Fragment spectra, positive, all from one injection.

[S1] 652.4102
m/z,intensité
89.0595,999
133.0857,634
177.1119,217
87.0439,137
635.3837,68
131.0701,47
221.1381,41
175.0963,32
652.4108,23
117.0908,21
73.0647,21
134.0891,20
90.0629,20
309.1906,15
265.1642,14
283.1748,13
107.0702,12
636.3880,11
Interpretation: C28H58O15, [M+NH4]+: HO-PEG14-OH or an isomer (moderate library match). OCCOCCOCCOCCOCCOCCOCCOCCOCCOCCOCCOCCOCCOCCO. Retention 3.4 min.
Peak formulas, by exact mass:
  73.0647: C4H9O+
  87.0439: C4H7O2+
  89.0595: C4H9O2+
  117.0908: C6H13O2+
  131.0701: C6H11O3+
  133.0857: C6H13O3+
  175.0963: C8H15O4+
  177.1119: C8H17O4+
  221.1381: C10H21O5+
  652.4108: precursor

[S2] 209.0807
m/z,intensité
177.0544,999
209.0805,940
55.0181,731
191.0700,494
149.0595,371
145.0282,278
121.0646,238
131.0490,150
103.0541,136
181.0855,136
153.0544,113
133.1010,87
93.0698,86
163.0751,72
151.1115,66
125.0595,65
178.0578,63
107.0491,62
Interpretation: Level 3: C11H12O4 | [M+H]+ | Sinapaldehyde or isomer | COc1cc(C=CC=O)cc(OC)c1O. Retention 3.4 min.
Peak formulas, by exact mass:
  55.0181: C3H3O+
  93.0698: C7H9+
  103.0541: C8H7+
  107.0491: C7H7O+
  121.0646: C8H9O+ (C3H4O3 lost)
  131.0490: C9H7O+ (C2H6O3 lost)
  145.0282: C9H5O2+ (C2H8O2 lost)
  149.0595: C9H9O2+ (C2H4O2 lost)
  153.0544: C8H9O3+ (C3H4O lost)
  177.0544: C10H9O3+ (CH4O lost)
  191.0700: C11H11O3+ (H2O lost)
  209.0805: precursor

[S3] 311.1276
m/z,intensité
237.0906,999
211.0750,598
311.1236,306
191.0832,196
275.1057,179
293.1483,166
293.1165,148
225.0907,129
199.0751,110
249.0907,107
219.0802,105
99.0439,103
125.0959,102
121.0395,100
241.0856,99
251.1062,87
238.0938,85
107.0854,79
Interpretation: Ion formula probably C19H19O4+. Possibly formed in the source. Retention 3.4 min.
Peak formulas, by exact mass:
  99.0439: C5H7O2+
  107.0854: C8H11+
  125.0959: C8H13O+
  199.0751: C13H11O2+
  211.0750: C14H11O2+
  219.0802: C16H11O+ (C3H8O3 lost)
  225.0907: C15H13O2+ (C4H6O2 lost)
  237.0906: C16H13O2+ (C3H6O2 lost)
  241.0856: C15H13O3+ (C4H6O lost)
  249.0907: C17H13O2+ (C2H6O2 lost)
  251.1062: C17H15O2+ (C2H4O2 lost)
  275.1057: C19H15O2+ (2 H2O lost)
  293.1165: C19H17O3+ (H2O lost)

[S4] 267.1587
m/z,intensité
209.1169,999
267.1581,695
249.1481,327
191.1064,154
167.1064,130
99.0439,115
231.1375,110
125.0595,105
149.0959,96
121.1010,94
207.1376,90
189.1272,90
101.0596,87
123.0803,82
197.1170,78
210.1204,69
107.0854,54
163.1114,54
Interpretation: Composition C15H23O4+; not identified further. Retention 3.4 min.
Peak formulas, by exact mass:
  99.0439: C5H7O2+
  101.0596: C5H9O2+
  107.0854: C8H11+
  121.1010: C9H13+
  123.0803: C8H11O+
  125.0595: C7H9O2+
  149.0959: C10H13O+
  163.1114: C11H15O+
  167.1064: C10H15O2+
  189.1272: C13H17O+ (C2H6O3 lost)
  191.1064: C12H15O2+ (C3H8O2 lost)
  197.1170: C11H17O3+ (C4H6O lost)
  207.1376: C13H19O2+ (C2H4O2 lost)
  209.1169: C12H17O3+ (C3H6O lost)
  231.1375: C15H19O2+ (2 H2O lost)
  249.1481: C15H21O3+ (H2O lost)
  267.1581: precursor

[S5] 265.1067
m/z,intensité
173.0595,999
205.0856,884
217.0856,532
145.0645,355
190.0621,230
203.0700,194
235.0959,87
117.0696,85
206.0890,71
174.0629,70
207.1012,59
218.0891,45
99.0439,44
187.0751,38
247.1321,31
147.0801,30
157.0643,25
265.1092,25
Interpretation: Composition C14H17O5+; not identified further. Retention 3.4 min.
Peak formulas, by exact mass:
  99.0439: C5H7O2+
  117.0696: C9H9+
  145.0645: C10H9O+
  173.0595: C11H9O2+ (C3H8O3 lost)
  190.0621: C11H10O3+•
  203.0700: C12H11O3+ (C2H6O2 lost)
  205.0856: C12H13O3+ (C2H4O2 lost)
  207.1012: C12H15O3+ (C2H2O2 lost)
  217.0856: C13H13O3+ (CH4O2 lost)
  235.0959: C13H15O4+ (CH2O lost)
  265.1092: precursor

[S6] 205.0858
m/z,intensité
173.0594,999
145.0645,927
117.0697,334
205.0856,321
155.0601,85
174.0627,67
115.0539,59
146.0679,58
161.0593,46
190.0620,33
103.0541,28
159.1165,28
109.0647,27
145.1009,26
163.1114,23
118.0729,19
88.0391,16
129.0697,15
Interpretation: Composition C12H13O3+; not identified further. Retention 3.4 min.
Peak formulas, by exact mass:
  115.0539: C9H7+ (C3H6O3 lost)
  117.0697: C9H9+ (C3H4O3 lost)
  145.0645: C10H9O+ (C2H4O2 lost)
  161.0593: C10H9O2+ (C2H4O lost)
  173.0594: C11H9O2+ (CH4O lost)
  205.0856: precursor

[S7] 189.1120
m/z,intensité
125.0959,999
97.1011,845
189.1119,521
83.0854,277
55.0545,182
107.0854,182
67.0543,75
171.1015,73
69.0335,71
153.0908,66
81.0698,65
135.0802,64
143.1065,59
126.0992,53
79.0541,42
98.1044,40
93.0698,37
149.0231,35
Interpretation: Composition C9H17O4+; not identified further. Possibly formed in the source. Retention 3.5 min.
Peak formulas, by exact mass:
  55.0545: C4H7+
  67.0543: C5H7+
  69.0335: C4H5O+
  79.0541: C6H7+
  81.0698: C6H9+
  83.0854: C6H11+
  97.1011: C7H13+ (C2H4O4 lost)
  107.0854: C8H11+ (CH6O4 lost)
  125.0959: C8H13O+ (CH2O2 + H2O lost)
  135.0802: C9H11O+ (3 H2O lost)
  143.1065: C8H15O2+ (CH2O2 lost)
  153.0908: C9H13O2+ (2 H2O lost)
  171.1015: C9H15O3+ (H2O lost)
  189.1119: precursor

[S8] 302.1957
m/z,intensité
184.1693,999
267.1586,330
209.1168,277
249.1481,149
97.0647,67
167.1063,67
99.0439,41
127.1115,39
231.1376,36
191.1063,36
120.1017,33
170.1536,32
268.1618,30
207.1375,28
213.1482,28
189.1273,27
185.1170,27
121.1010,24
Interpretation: Composition C15H28NO5+; not identified further. Retention 3.5 min.
Peak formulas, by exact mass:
  97.0647: C6H9O+
  99.0439: C5H7O2+
  167.1063: C10H15O2+
  184.1693: C11H22NO+
  209.1168: C12H17O3+ (C3H11NO2 lost)
  249.1481: C15H21O3+ (2 H2O + NH3 lost)
  267.1586: C15H23O4+ (H2O + NH3 lost)

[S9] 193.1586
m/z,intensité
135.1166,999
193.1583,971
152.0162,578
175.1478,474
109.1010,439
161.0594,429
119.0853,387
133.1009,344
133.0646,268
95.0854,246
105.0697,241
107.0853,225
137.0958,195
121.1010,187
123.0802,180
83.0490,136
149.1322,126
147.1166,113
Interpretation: Composition C13H21O+; not identified further. Retention 3.5 min.
Peak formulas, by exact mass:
  83.0490: C5H7O+
  95.0854: C7H11+ (C6H10O lost)
  105.0697: C8H9+ (C5H12O lost)
  107.0853: C8H11+ (C5H10O lost)
  109.1010: C8H13+ (C5H8O lost)
  119.0853: C9H11+ (C4H10O lost)
  121.1010: C9H13+ (C4H8O lost)
  123.0802: C8H11O+ (C5H10 lost)
  133.1009: C10H13+ (C3H8O lost)
  135.1166: C10H15+ (C3H6O lost)
  137.0958: C9H13O+ (C4H8 lost)
  147.1166: C11H15+ (C2H6O lost)
  149.1322: C11H17+ (C2H4O lost)
  175.1478: C13H19+ (H2O lost)
  193.1583: precursor

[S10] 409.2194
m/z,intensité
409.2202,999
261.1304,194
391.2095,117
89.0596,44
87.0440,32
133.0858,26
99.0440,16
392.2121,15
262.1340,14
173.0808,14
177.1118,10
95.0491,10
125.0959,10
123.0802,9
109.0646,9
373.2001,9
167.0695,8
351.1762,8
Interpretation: Ion C20H34NaO7+, likely [M+Na]+ of C20H34O7; structure open. Retention 3.5 min.
Peak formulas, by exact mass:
  87.0440: C4H7O2+
  89.0596: C4H9O2+
  95.0491: C6H7O+
  99.0440: C5H7O2+
  109.0646: C7H9O+
  123.0802: C8H11O+
  125.0959: C8H13O+
  133.0858: C6H13O3+
  167.0695: C9H11O3+
  173.0808: C8H13O4+
  177.1118: C8H17O4+
  261.1304: C10H22NaO6+
  391.2095: C20H32NaO6+ (H2O lost)
  409.2202: precursor

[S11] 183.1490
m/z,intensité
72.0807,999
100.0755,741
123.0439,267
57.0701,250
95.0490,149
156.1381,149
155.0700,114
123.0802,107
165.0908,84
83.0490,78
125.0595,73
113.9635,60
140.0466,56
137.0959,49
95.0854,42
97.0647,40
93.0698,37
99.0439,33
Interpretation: Composition C10H19N2O+; not identified further. Retention 3.5 min.
Peak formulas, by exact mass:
  57.0701: C4H9+
  72.0807: C4H10N+
  83.0490: C5H7O+
  95.0490: C6H7O+ (C4H12N2 lost)
  95.0854: C7H11+ (C3H8N2O lost)
  97.0647: C6H9O+ (C4H10N2 lost)
  100.0755: C5H10NO+ (C5H9N lost)
  123.0802: C8H11O+ (C2H8N2 lost)
  137.0959: C9H13O+ (CH6N2 lost)
  156.1381: C9H18NO+ (HCN lost)

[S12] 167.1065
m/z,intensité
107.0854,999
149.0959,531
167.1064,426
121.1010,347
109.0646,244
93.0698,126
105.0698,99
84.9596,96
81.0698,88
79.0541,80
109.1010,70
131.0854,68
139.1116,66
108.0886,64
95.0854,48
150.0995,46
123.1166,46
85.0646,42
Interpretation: Composition C10H15O2+; not identified further. Retention 3.5 min.
Peak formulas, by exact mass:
  79.0541: C6H7+ (C4H8O2 lost)
  81.0698: C6H9+ (C4H6O2 lost)
  85.0646: C5H9O+ (C5H6O lost)
  93.0698: C7H9+ (C3H6O2 lost)
  95.0854: C7H11+ (C3H4O2 lost)
  105.0698: C8H9+ (C2H6O2 lost)
  107.0854: C8H11+ (C2H4O2 lost)
  109.0646: C7H9O+ (C3H6O lost)
  109.1010: C8H13+ (C2H2O2 lost)
  121.1010: C9H13+ (CH2O2 lost)
  123.1166: C9H15+ (CO2 lost)
  131.0854: C10H11+ (2 H2O lost)
  139.1116: C9H15O+ (CO lost)
  149.0959: C10H13O+ (H2O lost)
  167.1064: precursor

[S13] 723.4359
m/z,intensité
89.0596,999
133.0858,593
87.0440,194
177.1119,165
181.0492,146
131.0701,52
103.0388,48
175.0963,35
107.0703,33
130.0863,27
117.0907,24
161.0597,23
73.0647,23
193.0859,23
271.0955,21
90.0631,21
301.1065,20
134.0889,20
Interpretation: Best structure, with high confidence: HO-PEG16-OH, OCCOCCOCCOCCOCCOCCOCCOCCOCCOCCOCCOCCOCCOCCOCCOCCO (C32H66O17, [M+H]+). Retention 3.5 min.
Peak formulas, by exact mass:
  87.0440: C4H7O2+
  89.0596: C4H9O2+ from *CCOCCO
  103.0388: C4H7O3+
  131.0701: C6H11O3+
  133.0858: C6H13O3+ from *CCOCCOCCO
  177.1119: C8H17O4+ from *CCOCCOCCOCCO
  181.0492: C9H9O4+
Structure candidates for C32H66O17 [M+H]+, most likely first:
  HO-PEG16-OH, OCCOCCOCCOCCOCCOCCOCCOCCOCCOCCOCCOCCOCCOCCOCCOCCO, p=94%
  not listed, p=6%

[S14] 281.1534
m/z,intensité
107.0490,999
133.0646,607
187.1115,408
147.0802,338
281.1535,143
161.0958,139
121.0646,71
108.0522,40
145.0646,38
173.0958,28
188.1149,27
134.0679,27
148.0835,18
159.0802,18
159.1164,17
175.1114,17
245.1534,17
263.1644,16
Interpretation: Composition C19H21O2+; not identified further. Retention 3.5 min.
Peak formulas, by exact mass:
  107.0490: C7H7O+
  121.0646: C8H9O+
  133.0646: C9H9O+
  147.0802: C10H11O+
  161.0958: C11H13O+
  187.1115: C13H15O+ (C6H6O lost)
  281.1535: precursor

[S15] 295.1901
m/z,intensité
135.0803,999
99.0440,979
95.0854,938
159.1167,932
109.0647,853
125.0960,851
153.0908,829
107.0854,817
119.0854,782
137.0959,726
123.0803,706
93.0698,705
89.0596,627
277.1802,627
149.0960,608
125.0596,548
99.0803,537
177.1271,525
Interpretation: Composition C17H27O4+; not identified further. Retention 3.6 min.
Peak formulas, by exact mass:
  93.0698: C7H9+
  95.0854: C7H11+
  99.0440: C5H7O2+
  99.0803: C6H11O+
  107.0854: C8H11+
  109.0647: C7H9O+
  119.0854: C9H11+
  123.0803: C8H11O+
  125.0596: C7H9O2+
  125.0960: C8H13O+
  135.0803: C9H11O+
  137.0959: C9H13O+
  149.0960: C10H13O+
  153.0908: C9H13O2+
  159.1167: C12H15+
  177.1271: C12H17O+
  277.1802: C17H25O3+ (H2O lost)

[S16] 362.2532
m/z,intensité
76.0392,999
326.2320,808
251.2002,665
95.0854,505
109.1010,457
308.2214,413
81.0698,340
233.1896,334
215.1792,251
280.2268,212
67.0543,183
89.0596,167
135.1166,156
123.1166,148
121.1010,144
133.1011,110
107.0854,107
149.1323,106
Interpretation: Ion C18H36NO6+, likely [M+H]+ of C18H35NO6; structure open. Class: Carboxylic acids and derivatives. Retention 3.6 min.
Peak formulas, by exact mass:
  67.0543: C5H7+
  76.0392: C2H6NO2+
  81.0698: C6H9+
  89.0596: C4H9O2+
  95.0854: C7H11+
  107.0854: C8H11+
  109.1010: C8H13+
  121.1010: C9H13+
  123.1166: C9H15+
  133.1011: C10H13+
  135.1166: C10H15+
  149.1323: C11H17+
  215.1792: C16H23+
  233.1896: C16H25O+
  251.2002: C16H27O2+
  280.2268: C17H30NO2+ (CH6O4 lost)
  308.2214: C18H30NO3+ (3 H2O lost)
  326.2320: C18H32NO4+ (2 H2O lost)
Structure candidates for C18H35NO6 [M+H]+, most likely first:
  O=C(O)CNC(=O)CCCCCCCC(O)C(O)CCCCCCO (in silico), p=16%
  not listed, p=84%

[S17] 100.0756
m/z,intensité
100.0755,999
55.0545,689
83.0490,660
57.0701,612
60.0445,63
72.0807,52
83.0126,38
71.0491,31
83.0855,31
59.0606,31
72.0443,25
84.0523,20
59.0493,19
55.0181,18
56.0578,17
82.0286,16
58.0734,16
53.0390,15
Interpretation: Composition C5H10NO+; not identified further. Retention 3.6 min.
Peak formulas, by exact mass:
  55.0545: C4H7+ (CH3NO lost)
  57.0701: C4H9+ (HNCO lost)
  60.0445: C2H6NO+ (C3H4 lost)
  71.0491: C4H7O+ (CH3N lost)
  72.0807: C4H10N+ (CO lost)
  83.0490: C5H7O+ (NH3 lost)
  100.0755: precursor

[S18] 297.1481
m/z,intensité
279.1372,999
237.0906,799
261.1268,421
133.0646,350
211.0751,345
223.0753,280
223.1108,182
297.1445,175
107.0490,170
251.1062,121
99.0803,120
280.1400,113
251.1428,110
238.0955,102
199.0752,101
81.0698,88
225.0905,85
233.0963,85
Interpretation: Composition C19H21O3+; not identified further. Retention 3.6 min.
Peak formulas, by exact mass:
  81.0698: C6H9+
  99.0803: C6H11O+
  107.0490: C7H7O+
  133.0646: C9H9O+
  199.0752: C13H11O2+ (C6H10O lost)
  211.0751: C14H11O2+ (C5H10O lost)
  223.0753: C15H11O2+ (C4H10O lost)
  223.1108: C16H15O+ (C3H6O2 lost)
  225.0905: C15H13O2+ (C4H8O lost)
  233.0963: C17H13O+ (C2H8O2 lost)
  237.0906: C16H13O2+ (C3H8O lost)
  251.1062: C17H15O2+ (C2H6O lost)
  251.1428: C18H19O+ (CH2O2 lost)
  261.1268: C19H17O+ (2 H2O lost)
  279.1372: C19H19O2+ (H2O lost)

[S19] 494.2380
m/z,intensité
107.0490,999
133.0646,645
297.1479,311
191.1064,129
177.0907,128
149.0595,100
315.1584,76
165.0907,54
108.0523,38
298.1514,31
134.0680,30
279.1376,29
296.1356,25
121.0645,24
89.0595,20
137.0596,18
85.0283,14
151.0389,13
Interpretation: Neutral formula C25H32O9 ([M+NH4]+); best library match 1,7-bis(4-hydroxyphenyl)-5-[(2R,3R,4S,5S,6R)-3,4,5-trihydroxy-6-(hydroxymethyl)oxan-2-yl]oxyheptan-3-one, SMILES c1cc(CCC(=O)CC(CCc2ccc(O)cc2)OC2OC(CO)C(O)C(O)C2O)ccc1O. Isomers are not excluded. Retention 3.6 min.
Peak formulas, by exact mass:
  85.0283: C4H5O2+
  107.0490: C7H7O+
  121.0645: C8H9O+
  133.0646: C9H9O+
  149.0595: C9H9O2+
  165.0907: C10H13O2+
  177.0907: C11H13O2+
  191.1064: C12H15O2+
  297.1479: C19H21O3+
  315.1584: C19H23O4+

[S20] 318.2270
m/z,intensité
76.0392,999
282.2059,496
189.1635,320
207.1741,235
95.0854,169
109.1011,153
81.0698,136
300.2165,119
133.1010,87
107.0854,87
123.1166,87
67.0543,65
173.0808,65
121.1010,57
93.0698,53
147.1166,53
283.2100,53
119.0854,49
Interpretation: Ion C16H32NO5+, likely [M+H]+ of C16H31NO5; structure open. Retention 3.6 min.
Peak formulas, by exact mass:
  67.0543: C5H7+
  76.0392: C2H6NO2+
  81.0698: C6H9+
  93.0698: C7H9+
  95.0854: C7H11+
  107.0854: C8H11+
  109.1011: C8H13+
  119.0854: C9H11+
  121.1010: C9H13+
  123.1166: C9H15+
  133.1010: C10H13+
  147.1166: C11H15+
  173.0808: C8H13O4+
  189.1635: C14H21+
  207.1741: C14H23O+
  282.2059: C16H28NO3+ (2 H2O lost)
  300.2165: C16H30NO4+ (H2O lost)

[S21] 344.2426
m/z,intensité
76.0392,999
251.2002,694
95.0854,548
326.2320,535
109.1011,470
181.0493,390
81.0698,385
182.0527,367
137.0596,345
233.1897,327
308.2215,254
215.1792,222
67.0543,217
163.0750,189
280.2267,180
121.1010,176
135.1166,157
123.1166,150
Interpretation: Ion C18H34NO5+, likely [M+H]+ of C18H33NO5; structure open. Class: Carboxylic acids and derivatives. Retention 3.7 min.
Peak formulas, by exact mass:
  67.0543: C5H7+
  76.0392: C2H6NO2+
  81.0698: C6H9+
  95.0854: C7H11+
  109.1011: C8H13+
  121.1010: C9H13+
  123.1166: C9H15+
  135.1166: C10H15+
  137.0596: C8H9O2+
  163.0750: C10H11O2+
  181.0493: C9H9O4+
  215.1792: C16H23+
  233.1897: C16H25O+
  251.2002: C16H27O2+ (C2H7NO3 lost)
  280.2267: C17H30NO2+ (CH2O2 + H2O lost)
  308.2215: C18H30NO3+ (2 H2O lost)
  326.2320: C18H32NO4+ (H2O lost)
Structure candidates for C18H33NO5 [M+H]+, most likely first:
  O=C(O)CNC(=O)CCCCCCCCC(=O)CCCCCCO (in silico), p=9%
  16-(carboxymethylamino)-16-oxohexadecanoic acid, O=C(O)CCCCCCCCCCCCCCC(=O)NCC(=O)O (in silico), p=3%
  not listed, p=88%

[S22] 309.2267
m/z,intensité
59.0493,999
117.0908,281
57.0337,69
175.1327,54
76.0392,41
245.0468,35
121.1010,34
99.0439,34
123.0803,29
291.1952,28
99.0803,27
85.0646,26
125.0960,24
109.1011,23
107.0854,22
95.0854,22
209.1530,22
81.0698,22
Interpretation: Ion C15H33O6+, likely [M+H]+ of C15H32O6; structure open. Retention 3.7 min.
Peak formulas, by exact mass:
  57.0337: C3H5O+
  59.0493: C3H7O+
  117.0908: C6H13O2+
  175.1327: C9H19O3+
Structure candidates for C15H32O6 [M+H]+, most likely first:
  PPG (5), CC(O)COC(C)COC(C)COC(C)COC(C)CO, p=12%
  not listed, p=88%

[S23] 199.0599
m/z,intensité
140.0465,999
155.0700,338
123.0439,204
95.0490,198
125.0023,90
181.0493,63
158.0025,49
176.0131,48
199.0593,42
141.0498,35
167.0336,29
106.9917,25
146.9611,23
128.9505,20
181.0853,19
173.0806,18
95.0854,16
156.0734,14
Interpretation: [M+H]+ of Syringic acid (C9H10O5); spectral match. COc1cc(C(=O)O)cc(OC)c1O. Retention 3.7 min.
Peak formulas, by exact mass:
  95.0490: C6H7O+
  123.0439: C7H7O2+ (C2H4O3 lost)
  140.0465: C7H8O3+•
  155.0700: C8H11O3+ (CO2 lost)
  167.0336: C8H7O4+ (CH4O lost)
  181.0493: C9H9O4+ (H2O lost)
  199.0593: precursor

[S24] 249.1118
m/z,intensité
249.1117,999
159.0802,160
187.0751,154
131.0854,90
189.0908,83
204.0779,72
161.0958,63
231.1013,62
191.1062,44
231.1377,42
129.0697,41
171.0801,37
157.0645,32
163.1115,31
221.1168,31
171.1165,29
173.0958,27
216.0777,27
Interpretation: Composition C14H17O4+; not identified further. Retention 3.7 min.
Peak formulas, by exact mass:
  129.0697: C10H9+
  131.0854: C10H11+
  157.0645: C11H9O+ (C3H8O3 lost)
  159.0802: C11H11O+ (C3H6O3 lost)
  161.0958: C11H13O+ (C3H4O3 lost)
  163.1115: C11H15O+ (C3H2O3 lost)
  171.0801: C12H11O+ (C2H6O3 lost)
  171.1165: C13H15+ (CH2O4 lost)
  173.0958: C12H13O+ (C2H4O3 lost)
  187.0751: C12H11O2+ (C2H6O2 lost)
  189.0908: C12H13O2+ (C2H4O2 lost)
  191.1062: C12H15O2+ (C2H2O2 lost)
  204.0779: C12H12O3+•
  216.0777: C13H12O3+•
  221.1168: C13H17O3+ (CO lost)
  231.1013: C14H15O3+ (H2O lost)
  249.1117: precursor

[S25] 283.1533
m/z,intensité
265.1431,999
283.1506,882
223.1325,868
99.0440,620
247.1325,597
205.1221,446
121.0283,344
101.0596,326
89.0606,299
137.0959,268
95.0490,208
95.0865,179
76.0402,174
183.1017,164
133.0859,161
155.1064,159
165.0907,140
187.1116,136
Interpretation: No confident match or formula. Retention 3.7 min.

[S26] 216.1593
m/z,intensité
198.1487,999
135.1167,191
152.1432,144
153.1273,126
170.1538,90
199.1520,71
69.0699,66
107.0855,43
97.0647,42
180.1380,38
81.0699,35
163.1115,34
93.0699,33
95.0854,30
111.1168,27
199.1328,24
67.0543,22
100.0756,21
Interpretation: Ion C11H22NO3+, likely [M+H]+ of C11H21NO3; structure open. Retention 3.8 min.
Peak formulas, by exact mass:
  69.0699: C5H9+
  97.0647: C6H9O+
  107.0855: C8H11+
  135.1167: C10H15+ (CH7NO3 lost)
  152.1432: C10H18N+ (CH2O2 + H2O lost)
  153.1273: C10H17O+ (CH5NO2 lost)
  170.1538: C10H20NO+ (CH2O2 lost)
  198.1487: C11H20NO2+ (H2O lost)
Structure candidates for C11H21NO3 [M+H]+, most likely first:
  11-amino-11-oxoundecanoic acid, NC(=O)CCCCCCCCCC(=O)O (in silico), p=19%
  11-amino-2-oxoundecanoic acid, NCCCCCCCCCC(=O)C(=O)O, p=3%
  not listed, p=78%

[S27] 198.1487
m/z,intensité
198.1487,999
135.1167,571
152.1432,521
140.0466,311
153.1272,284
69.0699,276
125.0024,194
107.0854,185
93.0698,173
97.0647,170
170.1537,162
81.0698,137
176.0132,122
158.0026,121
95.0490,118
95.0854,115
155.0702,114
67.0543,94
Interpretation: Composition C11H20NO2+; not identified further. Retention 3.8 min.
Peak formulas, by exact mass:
  67.0543: C5H7+
  69.0699: C5H9+
  81.0698: C6H9+
  93.0698: C7H9+
  95.0490: C6H7O+
  95.0854: C7H11+
  97.0647: C6H9O+
  107.0854: C8H11+ (C3H9NO2 lost)
  135.1167: C10H15+ (CH5NO2 lost)
  152.1432: C10H18N+ (CH2O2 lost)
  153.1272: C10H17O+ (CH3NO lost)
  170.1537: C10H20NO+ (CO lost)
  198.1487: precursor
Structure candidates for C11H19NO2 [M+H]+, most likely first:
  azacyclododecane-2,12-dione, O=C1CCCCCCCCCC(=O)N1, p=11%
  not listed, p=89%

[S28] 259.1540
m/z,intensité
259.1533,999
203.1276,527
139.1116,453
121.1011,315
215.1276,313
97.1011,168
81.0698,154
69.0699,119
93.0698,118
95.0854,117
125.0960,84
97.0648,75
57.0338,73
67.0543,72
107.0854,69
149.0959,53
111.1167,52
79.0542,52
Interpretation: Ion formula probably C13H23O5+. Retention 3.8 min.
Peak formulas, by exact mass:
  57.0338: C3H5O+
  67.0543: C5H7+
  69.0699: C5H9+
  79.0542: C6H7+
  81.0698: C6H9+
  93.0698: C7H9+
  95.0854: C7H11+
  97.0648: C6H9O+
  97.1011: C7H13+
  107.0854: C8H11+
  111.1167: C8H15+
  121.1011: C9H13+
  125.0960: C8H13O+
  139.1116: C9H15O+
  149.0959: C10H13O+
  203.1276: C10H19O4+ (C3H4O lost)
  215.1276: C11H19O4+ (C2H4O lost)
  259.1533: precursor

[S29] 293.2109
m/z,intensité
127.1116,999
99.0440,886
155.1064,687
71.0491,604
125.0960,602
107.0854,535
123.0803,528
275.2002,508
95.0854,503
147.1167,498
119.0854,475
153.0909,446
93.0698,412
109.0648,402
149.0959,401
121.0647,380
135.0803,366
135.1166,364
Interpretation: Composition C18H29O3+; not identified further. Retention 3.8 min.
Peak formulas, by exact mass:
  71.0491: C4H7O+
  93.0698: C7H9+
  95.0854: C7H11+
  99.0440: C5H7O2+
  107.0854: C8H11+
  109.0648: C7H9O+
  119.0854: C9H11+
  121.0647: C8H9O+
  123.0803: C8H11O+
  125.0960: C8H13O+
  127.1116: C8H15O+
  135.0803: C9H11O+
  135.1166: C10H15+
  147.1167: C11H15+
  149.0959: C10H13O+
  153.0909: C9H13O2+
  155.1064: C9H15O2+
  275.2002: C18H27O2+ (H2O lost)

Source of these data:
Source given for the study: built environment
Mass spectrometer: Q Exactive
Method: C18 positive ESI Q Exactive Plus
Surface location: building_door_handle
Extract: 50% ethanol
Material: metal surface swab
Setting: teaching building
Data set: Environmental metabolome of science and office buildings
